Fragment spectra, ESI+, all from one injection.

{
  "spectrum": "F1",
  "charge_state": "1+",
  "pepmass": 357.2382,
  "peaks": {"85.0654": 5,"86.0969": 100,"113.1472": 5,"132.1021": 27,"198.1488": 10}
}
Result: C18H33N2O5+; most likely C18H32N2O5 as [M+H]+. No structure assigned. Class: Carboxylic acids and derivatives. Confidence 0.99. Retention 298 s.
Peak formulas, by exact mass: 85.0654: C5H9O+; 86.0969: C5H12N+; 132.1021: C6H14NO2+; 198.1488: C11H20NO2+

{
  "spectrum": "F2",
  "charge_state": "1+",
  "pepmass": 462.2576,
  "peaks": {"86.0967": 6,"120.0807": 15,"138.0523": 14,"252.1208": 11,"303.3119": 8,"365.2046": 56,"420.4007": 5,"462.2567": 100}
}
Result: C22H37N3NaO6+; most likely C22H37N3O6 as [M+Na]+. No structure assigned. Confidence 0.95. Retention 277 s.
Peak formulas, by exact mass: 86.0967: C5H12N+; 120.0807: C8H10N+; 138.0523: C5H9NNaO2+; 252.1208: C11H19NNaO4+; 365.2046: C17H30N2NaO5+ (C5H7NO lost); 462.2567: C22H37N3NaO6+ (precursor)

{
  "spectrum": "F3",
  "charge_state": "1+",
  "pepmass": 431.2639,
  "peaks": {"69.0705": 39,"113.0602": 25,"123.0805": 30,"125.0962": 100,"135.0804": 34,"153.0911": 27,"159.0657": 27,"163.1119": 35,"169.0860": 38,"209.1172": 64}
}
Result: C22H39O8+; most likely C22H38O8 as [M+H]+. No structure assigned. Confidence 0.98. Retention 279 s.
Peak formulas, by exact mass: 69.0705: C5H9+; 113.0602: C6H9O2+; 123.0805: C8H11O+; 125.0962: C8H13O+; 135.0804: C9H11O+; 153.0911: C9H13O2+; 159.0657: C7H11O4+; 163.1119: C11H15O+; 169.0860: C9H13O3+; 209.1172: C12H17O3+

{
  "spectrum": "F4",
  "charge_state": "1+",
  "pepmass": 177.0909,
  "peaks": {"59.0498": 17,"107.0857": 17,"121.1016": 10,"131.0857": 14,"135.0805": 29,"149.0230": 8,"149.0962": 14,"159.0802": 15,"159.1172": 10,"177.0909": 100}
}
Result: Composition C11H13O2+; not identified further. Confidence 1.00. Retention 339 s.
Peak formulas, by exact mass: 59.0498: C3H7O+; 107.0857: C8H11+ (C3H2O2 lost); 121.1016: C9H13+ (C2O2 lost); 131.0857: C10H11+ (CH2O2 lost); 135.0805: C9H11O+ (C2H2O lost); 149.0962: C10H13O+ (CO lost); 159.0802: C11H11O+ (H2O lost); 177.0909: C11H13O2+ (precursor)

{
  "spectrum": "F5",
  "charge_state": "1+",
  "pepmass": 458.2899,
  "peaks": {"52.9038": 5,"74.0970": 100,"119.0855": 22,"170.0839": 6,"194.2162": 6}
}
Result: Composition C27H40NO5+; not identified further. Confidence 0.94. Retention 328 s.
Peak formulas, by exact mass: 74.0970: C4H12N+; 119.0855: C9H11+

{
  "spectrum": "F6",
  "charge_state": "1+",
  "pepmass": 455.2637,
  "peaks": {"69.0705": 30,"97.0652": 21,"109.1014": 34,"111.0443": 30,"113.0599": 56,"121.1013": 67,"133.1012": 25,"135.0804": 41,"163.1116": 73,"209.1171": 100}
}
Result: Composition C24H39O8+; not identified further. Confidence 0.99. Retention 292 s.
Peak formulas, by exact mass: 69.0705: C5H9+; 97.0652: C6H9O+; 109.1014: C8H13+; 111.0443: C6H7O2+; 113.0599: C6H9O2+; 121.1013: C9H13+; 133.1012: C10H13+; 135.0804: C9H11O+; 163.1116: C11H15O+; 209.1171: C12H17O3+

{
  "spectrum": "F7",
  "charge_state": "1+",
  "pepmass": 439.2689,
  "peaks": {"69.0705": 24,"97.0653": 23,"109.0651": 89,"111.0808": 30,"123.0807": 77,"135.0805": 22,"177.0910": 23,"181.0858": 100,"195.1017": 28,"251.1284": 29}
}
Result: Composition C24H39O7+; not identified further. Confidence 1.00. Retention 337 s.
Peak formulas, by exact mass: 69.0705: C5H9+; 97.0653: C6H9O+; 109.0651: C7H9O+; 111.0808: C7H11O+; 123.0807: C8H11O+; 135.0805: C9H11O+; 177.0910: C11H13O2+; 181.0858: C10H13O3+; 195.1017: C11H15O3+; 251.1284: C14H19O4+

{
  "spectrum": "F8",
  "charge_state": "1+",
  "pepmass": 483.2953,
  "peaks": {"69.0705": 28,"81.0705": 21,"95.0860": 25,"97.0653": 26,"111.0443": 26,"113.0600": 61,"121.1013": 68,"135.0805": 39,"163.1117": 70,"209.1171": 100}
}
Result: Composition C26H43O8+; not identified further. Confidence 0.99. Retention 329 s.
Peak formulas, by exact mass: 69.0705: C5H9+; 81.0705: C6H9+; 95.0860: C7H11+; 97.0653: C6H9O+; 111.0443: C6H7O2+; 113.0600: C6H9O2+; 121.1013: C9H13+; 135.0805: C9H11O+; 163.1117: C11H15O+; 209.1171: C12H17O3+

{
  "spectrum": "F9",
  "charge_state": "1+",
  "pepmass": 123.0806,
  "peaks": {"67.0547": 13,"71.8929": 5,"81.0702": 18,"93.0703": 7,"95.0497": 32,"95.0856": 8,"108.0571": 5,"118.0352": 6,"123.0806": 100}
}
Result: Composition C8H11O+; not identified further. Confidence 1.00. Retention 308 s.
Peak formulas, by exact mass: 67.0547: C5H7+ (C3H4O lost); 81.0702: C6H9+ (C2H2O lost); 93.0703: C7H9+ (CH2O lost); 95.0497: C6H7O+ (C2H4 lost); 95.0856: C7H11+ (CO lost); 108.0571: C7H8O+•; 123.0806: C8H11O+ (precursor)

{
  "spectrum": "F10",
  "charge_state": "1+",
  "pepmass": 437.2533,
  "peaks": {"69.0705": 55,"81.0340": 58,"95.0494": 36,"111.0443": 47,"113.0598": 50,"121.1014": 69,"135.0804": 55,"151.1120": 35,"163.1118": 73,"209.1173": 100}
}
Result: Composition C24H37O7+; not identified further. Confidence 0.91. Retention 292 s.
Peak formulas, by exact mass: 69.0705: C5H9+; 81.0340: C5H5O+; 95.0494: C6H7O+; 111.0443: C6H7O2+; 113.0598: C6H9O2+; 121.1014: C9H13+; 135.0804: C9H11O+; 151.1120: C10H15O+; 163.1118: C11H15O+; 209.1173: C12H17O3+

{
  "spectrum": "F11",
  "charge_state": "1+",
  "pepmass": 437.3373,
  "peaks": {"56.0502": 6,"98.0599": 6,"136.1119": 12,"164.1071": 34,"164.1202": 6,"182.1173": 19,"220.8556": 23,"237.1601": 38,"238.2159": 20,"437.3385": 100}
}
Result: Composition C25H45N2O4+; not identified further. Confidence 0.98. Retention 273 s.
Peak formulas, by exact mass: 56.0502: C3H6N+; 98.0599: C5H8NO+; 136.1119: C9H14N+; 164.1071: C10H14NO+; 164.1202: C11H16O+•; 182.1173: C10H16NO2+; 237.1601: C13H21N2O2+; 437.3385: C25H45N2O4+ (precursor)

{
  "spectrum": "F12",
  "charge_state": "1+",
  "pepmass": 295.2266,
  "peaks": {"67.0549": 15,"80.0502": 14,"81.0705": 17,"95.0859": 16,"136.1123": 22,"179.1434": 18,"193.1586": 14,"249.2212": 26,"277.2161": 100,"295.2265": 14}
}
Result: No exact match. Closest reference: FA 18:2;O3 ([M+H-2H2O]+ 293.2111), shifted by +2.0157 (+H2). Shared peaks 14, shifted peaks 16. Ion formula C18H31O3+. The formula is firmer than the structure. Retention 297 s.
Peak formulas, by exact mass: 67.0549: C5H7+; 81.0705: C6H9+; 95.0859: C7H11+; 249.2212: C17H29O+ (CH2O2 lost); 277.2161: C18H29O2+ (H2O lost); 295.2265: C18H31O3+ (precursor)

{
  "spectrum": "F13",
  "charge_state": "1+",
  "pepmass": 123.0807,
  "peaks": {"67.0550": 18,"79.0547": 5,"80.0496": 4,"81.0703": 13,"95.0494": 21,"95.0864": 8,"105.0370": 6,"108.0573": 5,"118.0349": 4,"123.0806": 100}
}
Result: C8H11O+; most likely C8H10O as [M+H]+. No structure assigned. Confidence 0.90. Retention 282 s.
Peak formulas, by exact mass: 67.0550: C5H7+ (C3H4O lost); 79.0547: C6H7+ (C2H4O lost); 81.0703: C6H9+ (C2H2O lost); 95.0494: C6H7O+ (C2H4 lost); 95.0864: C7H11+ (CO lost); 108.0573: C7H8O+•; 123.0806: C8H11O+ (precursor)
Possible structures for C8H10O [M+H]+ (probability): 4-Ethylphenol, CCc1ccc(O)cc1 0.28; 2-Ethylphenol, CCc1ccccc1O 0.05; 3-Ethylphenol, CCc1cccc(O)c1 0.05; other 0.62

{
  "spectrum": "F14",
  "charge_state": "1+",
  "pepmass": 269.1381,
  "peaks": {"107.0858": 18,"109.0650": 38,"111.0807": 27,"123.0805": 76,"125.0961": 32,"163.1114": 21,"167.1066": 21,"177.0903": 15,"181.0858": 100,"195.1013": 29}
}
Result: Composition C14H21O5+; not identified further. Confidence 0.99. Retention 338 s.
Peak formulas, by exact mass: 107.0858: C8H11+; 109.0650: C7H9O+; 111.0807: C7H11O+; 123.0805: C8H11O+; 125.0961: C8H13O+; 163.1114: C11H15O+; 167.1066: C10H15O2+; 181.0858: C10H13O3+ (C4H8O2 lost); 195.1013: C11H15O3+ (C3H6O2 lost)

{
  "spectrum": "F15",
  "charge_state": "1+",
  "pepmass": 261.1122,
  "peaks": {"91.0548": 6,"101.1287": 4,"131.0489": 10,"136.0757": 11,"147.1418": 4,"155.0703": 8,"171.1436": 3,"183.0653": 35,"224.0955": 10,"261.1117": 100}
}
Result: Composition C15H17O4+; not identified further. Confidence 0.91. Retention 270 s.
Peak formulas, by exact mass: 91.0548: C7H7+; 131.0489: C9H7O+; 155.0703: C8H11O3+; 183.0653: C9H11O4+ (C6H6 lost); 261.1117: C15H17O4+ (precursor)

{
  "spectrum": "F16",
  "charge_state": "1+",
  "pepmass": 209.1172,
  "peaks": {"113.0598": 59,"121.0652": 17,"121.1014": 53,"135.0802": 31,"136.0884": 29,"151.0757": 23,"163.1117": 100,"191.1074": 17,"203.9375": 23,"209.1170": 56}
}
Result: Composition C12H17O3+; not identified further. Confidence 1.00. Co-elutes with F10, which gives this ion as a fragment: possibly formed in the source. Retention 292 s.
Peak formulas, by exact mass: 113.0598: C6H9O2+ (C6H8O lost); 121.0652: C8H9O+ (C4H8O2 lost); 121.1014: C9H13+ (C3H4O3 lost); 135.0802: C9H11O+ (C3H6O2 lost); 136.0884: C9H12O+•; 151.0757: C9H11O2+ (C3H6O lost); 163.1117: C11H15O+ (CH2O2 lost); 191.1074: C12H15O2+ (H2O lost); 209.1170: C12H17O3+ (precursor)

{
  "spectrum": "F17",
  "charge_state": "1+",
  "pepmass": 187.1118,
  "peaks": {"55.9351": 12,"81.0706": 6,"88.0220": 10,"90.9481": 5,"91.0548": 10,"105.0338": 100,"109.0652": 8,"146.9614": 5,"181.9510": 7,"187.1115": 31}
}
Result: Composition C13H15O+; not identified further. Confidence 0.99. Retention 275 s.
Peak formulas, by exact mass: 81.0706: C6H9+; 91.0548: C7H7+ (C6H8O lost); 105.0338: C7H5O+ (C6H10 lost); 109.0652: C7H9O+ (C6H6 lost); 187.1115: C13H15O+ (precursor)

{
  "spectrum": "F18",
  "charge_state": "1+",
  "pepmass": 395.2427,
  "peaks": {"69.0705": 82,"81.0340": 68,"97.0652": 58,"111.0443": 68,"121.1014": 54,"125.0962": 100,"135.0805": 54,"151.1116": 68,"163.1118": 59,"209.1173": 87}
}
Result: Composition C22H35O6+; not identified further. Confidence 0.99. Retention 279 s.
Peak formulas, by exact mass: 69.0705: C5H9+; 81.0340: C5H5O+; 97.0652: C6H9O+; 111.0443: C6H7O2+; 121.1014: C9H13+; 125.0962: C8H13O+; 135.0805: C9H11O+; 151.1116: C10H15O+; 163.1118: C11H15O+; 209.1173: C12H17O3+

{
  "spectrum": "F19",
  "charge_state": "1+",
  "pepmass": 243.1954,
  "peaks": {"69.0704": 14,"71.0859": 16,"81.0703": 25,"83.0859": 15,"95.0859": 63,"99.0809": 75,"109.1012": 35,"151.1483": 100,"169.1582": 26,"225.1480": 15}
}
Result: Composition C14H27O3+; not identified further. Confidence 0.99. Retention 310 s.
Peak formulas, by exact mass: 69.0704: C5H9+; 71.0859: C5H11+; 81.0703: C6H9+; 83.0859: C6H11+; 95.0859: C7H11+; 99.0809: C6H11O+; 109.1012: C8H13+; 151.1483: C11H19+ (C3H8O3 lost); 169.1582: C11H21O+ (C3H6O2 lost)

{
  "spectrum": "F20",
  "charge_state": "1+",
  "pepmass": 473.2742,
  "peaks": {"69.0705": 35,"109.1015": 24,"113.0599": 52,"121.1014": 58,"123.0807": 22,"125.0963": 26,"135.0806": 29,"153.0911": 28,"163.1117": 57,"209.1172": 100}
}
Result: Composition C24H41O9+; not identified further. Confidence 0.92. Retention 293 s.
Peak formulas, by exact mass: 69.0705: C5H9+; 109.1015: C8H13+; 113.0599: C6H9O2+; 121.1014: C9H13+; 123.0807: C8H11O+; 125.0963: C8H13O+; 135.0806: C9H11O+; 153.0911: C9H13O2+; 163.1117: C11H15O+; 209.1172: C12H17O3+

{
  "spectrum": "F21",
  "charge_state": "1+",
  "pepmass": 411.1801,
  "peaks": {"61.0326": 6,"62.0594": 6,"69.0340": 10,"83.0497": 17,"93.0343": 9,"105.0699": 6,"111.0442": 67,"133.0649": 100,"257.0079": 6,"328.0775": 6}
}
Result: Tentative composition C24H27O6+. Confidence 0.76. Retention 326 s.
Peak formulas, by exact mass: 69.0340: C4H5O+; 83.0497: C5H7O+; 93.0343: C6H5O+; 105.0699: C8H9+; 111.0442: C6H7O2+; 133.0649: C9H9O+

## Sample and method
The study covers: Botrytis cinerea, Bacillus subtilis
MS platform: Q Exactive HF
Method: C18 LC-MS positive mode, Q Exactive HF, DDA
Project: Botrytis-Bacillus - Interaction
